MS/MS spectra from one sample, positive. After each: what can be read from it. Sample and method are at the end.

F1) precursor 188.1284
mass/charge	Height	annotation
86.0601	140	C4H8NO+
86.0966	96	C5H12N+
128.1069	44	C7H14NO+ (loss of C2H4O2)
132.0656	124	C5H10NO3+ (loss of C4H8)
142.0863	69	C7H12NO2+ (loss of C2H6O)
142.1227	1000	C8H16NO+ (loss of CH2O2)
146.0815	50	C6H12NO3+ (loss of C3H6)
160.1333	46	C8H18NO2+ (loss of CO)
188.1287	98	precursor
What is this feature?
The ion is C9H18NO3+. Class: Carboxylic acids and derivatives. Elutes at 0.5 min.
Chance of each structure for C9H19NO4 [M+H-H2O]+: CC(C)CC(NC(C)C(O)O)C(=O)O (0.15) | CCC(C)C(NC(C)C(O)O)C(=O)O (0.03) | other (0.82)

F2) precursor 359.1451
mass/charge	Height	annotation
81.0337	42	C5H5O+
108.0444	219	C6H6NO+
136.0394	42	C7H6NO2+
138.0550	65	C7H8NO2+
140.0706	545	C7H10NO2+
156.0656	69	C7H10NO3+
162.0550	302	C9H8NO2+
197.0921	143	C9H13N2O3+
218.0814	70	C12H12NO3+
257.0920	93	C14H13N2O3+
275.1024	1000	C14H15N2O4+ (loss of CH8O4)
305.1126	187	C15H17N2O5+ (loss of 3 H2O)
323.1236	280	C15H19N2O6+ (loss of 2 H2O)
What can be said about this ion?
C15H23N2O8+; most likely C15H22N2O8 as [M+H]+. No structure assigned. Elutes at 0.5 min.

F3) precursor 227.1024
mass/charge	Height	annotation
122.0600	41	C7H8NO+
150.0550	479	C8H8NO2+ (loss of C2H7NO2)
153.0546	51	C8H9O3+ (loss of C2H6N2O)
154.0863	296	C8H12NO2+ (loss of C2H3NO2)
170.0811	41	C8H12NO3+ (loss of C2H3NO)
178.0500	141	C9H8NO3+ (loss of CH7NO)
182.0813	1000	C9H12NO3+ (loss of CH3NO)
What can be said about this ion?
The ion is C10H15N2O4+. Elutes at 0.5 min.

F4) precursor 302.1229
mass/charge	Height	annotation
138.0549	238	C7H8NO2+
140.0706	64
150.0550	185	C8H8NO2+
152.0706	166	C8H10NO2+
164.0707	596	C9H10NO2+
166.0863	49	C9H12NO2+
176.0707	199	C10H10NO2+
192.0655	108	C10H10NO3+
194.0812	222	C10H12NO3+
202.1075	56
206.0813	101	C11H12NO3+ (loss of C2H8O4)
248.0918	61	C13H14NO4+ (loss of 3 H2O)
266.1021	187	C13H16NO5+ (loss of 2 H2O)
284.1125	1000	C13H18NO6+ (loss of H2O)
What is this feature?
Level 3: related to the [M+H]+ ion of a known compound, OCC(O)C(O)C(O)C(CO)Nc1ccc(O)cc1, with +CO (+27.9949 Da). So [M+H]+ of C13H19NO7. The scaffold is a hypothesis. Elutes at 0.5 min.

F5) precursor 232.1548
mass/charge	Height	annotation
84.0807	21	C5H10N+
85.0285	20	C4H5O2+
88.1121	29	C5H14N+
97.0283	30	C5H5O2+
100.1119	29	C6H14N+
110.0601	12	C6H8NO+
117.0658	14
128.0706	58	C6H10NO2+
143.0576	12
158.0814	49	C7H12NO3+ (loss of C4H10O)
172.1336	14	C9H18NO2+ (loss of C2H4O2)
176.0918	253	C7H14NO4+ (loss of C4H8)
214.1439	239	C11H20NO3+ (loss of H2O)
232.1544	1000	precursor
What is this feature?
The ion is C11H22NO4+. Elutes at 0.6 min.

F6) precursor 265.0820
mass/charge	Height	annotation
100.0393	91	C4H6NO2+
121.0287	41	C7H5O2+
138.0550	94	C7H8NO2+
150.0551	83	C8H8NO2+
166.0500	959	C8H8NO3+ (loss of C4H5NO2)
176.0708	41	C10H10NO2+ (loss of C2H3NO3)
192.0657	394	C10H10NO3+ (loss of C2H3NO2)
194.0822	59	C10H12NO3+ (loss of C2HNO2)
209.0960	71
221.0926	80	C11H13N2O3+ (loss of CO2)
237.0903	48
265.0821	1000	precursor
What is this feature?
Tentative composition C12H13N2O5+. Elutes at 0.6 min.

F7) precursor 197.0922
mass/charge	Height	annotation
122.0236	45	C6H4NO2+ (loss of C3H9NO)
137.0232	76	C7H5O3+ (loss of C2H8N2)
140.0706	1000	C7H10NO2+ (loss of C2H3NO)
150.0552	49	C8H8NO2+ (loss of CH5NO)
152.0708	88	C8H10NO2+ (loss of CH3NO)
155.0815	47	C7H11N2O2+ (loss of C2H2O)
162.0552	53	C9H8NO2+ (loss of H2O + NH3)
165.0660	94	C8H9N2O2+ (loss of CH4O)
180.0655	380	C9H10NO3+ (loss of NH3)
197.0921	352	precursor
What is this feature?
The ion is C9H13N2O3+. Elutes at 0.6 min.

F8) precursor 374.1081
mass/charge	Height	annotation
110.0601	145	C6H8NO+
122.0601	49	C7H8NO+
127.0391	84	C6H7O3+
138.0550	474	C7H8NO2+
139.0390	66	C7H7O3+
166.0500	1000	C8H8NO3+
194.0450	49	C9H8NO4+
Best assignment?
The ion is C15H20NO10+. Elutes at 0.7 min.

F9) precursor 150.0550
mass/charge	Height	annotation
95.0492	56	C6H7O+ (loss of C2HNO)
105.9629	14
116.0221	18
122.0188	29
122.0600	239	C7H8NO+ (loss of CO)
132.0445	35	C8H6NO+ (loss of H2O)
133.0282	65	C8H5O2+ (loss of NH3)
135.0313	10
150.0551	1000	precursor
What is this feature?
The ion is C8H8NO2+. Elutes at 0.7 min.

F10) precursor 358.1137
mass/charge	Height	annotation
85.0285	248	C4H5O2+
97.0285	73	C5H5O2+
105.0182	80	C3H5O4+
109.0285	126	C6H5O2+
110.0601	1000	C6H8NO+
127.0389	241	C6H7O3+
134.0601	143	C8H8NO+
152.0706	126	C8H10NO2+
159.0289	107	C6H7O5+
166.0498	106	C8H8NO3+
176.0706	87	C10H10NO2+
200.0708	91	C12H10NO2+
340.1034	85	C15H18NO8+ (loss of H2O)
358.1139	81	precursor
What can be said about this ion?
The ion is C15H20NO9+. Class: Organooxygen compounds. Elutes at 0.7 min.

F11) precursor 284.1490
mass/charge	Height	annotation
105.0699	327	C8H9+
134.0964	241	C9H12N+
238.1525	44
248.1281	86	C14H18NO3+ (loss of 2 H2O)
266.1385	1000	C14H20NO4+ (loss of H2O)
Identity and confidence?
C14H22NO5+; most likely C14H21NO5 as [M+H]+. No structure assigned. Elutes at 0.7 min.
Chance of each structure for C14H21NO5 [M+H]+: 3,4,5,6-tetrahydroxy-2-(2-phenylethylamino)hexanal, O=CC(NCCc1ccccc1)C(O)C(O)C(O)CO (0.14) | OCC1OC(O)(CNCCc2ccccc2)C(O)C1O (in silico) (0.05) | OC1COC(O)(CNCCc2ccccc2)C(O)C1O (in silico) (0.05) | OCC1(O)OC(CNCCc2ccccc2)C(O)C1O (0.03) | other (0.73)

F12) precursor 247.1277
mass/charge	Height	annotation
84.0810	46	C5H10N+
86.0965	1000	C5H12N+
88.0394	54	C3H6NO2+
98.9844	56
132.1020	404	C6H14NO2+
155.1179	179	C8H15N2O+ (loss of C2H4O4)
201.1234	840	C9H17N2O3+ (loss of CH2O2)
238.1550	40
247.1286	237	precursor
What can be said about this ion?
C10H19N2O5+; most likely C10H18N2O5 as [M+H]+. No structure assigned. Elutes at 0.8 min.
Chance of each structure for C10H18N2O5 [M+H]+: beta-Aspartylleucine, CC(C)CC(NC(=O)CC(N)C(=O)O)C(=O)O (0.43) | Asp-Ile, CCC(C)C(NC(=O)C(N)CC(=O)O)C(=O)O (0.03) | other (0.54)

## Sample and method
Organism or sample type: Zea mays
Instrument: Q-Exactive
Preparation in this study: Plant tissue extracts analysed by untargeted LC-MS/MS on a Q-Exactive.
Treatment: uninoculated control
Time: time point T4
Material: sprout
Title: Corn Time Laps II
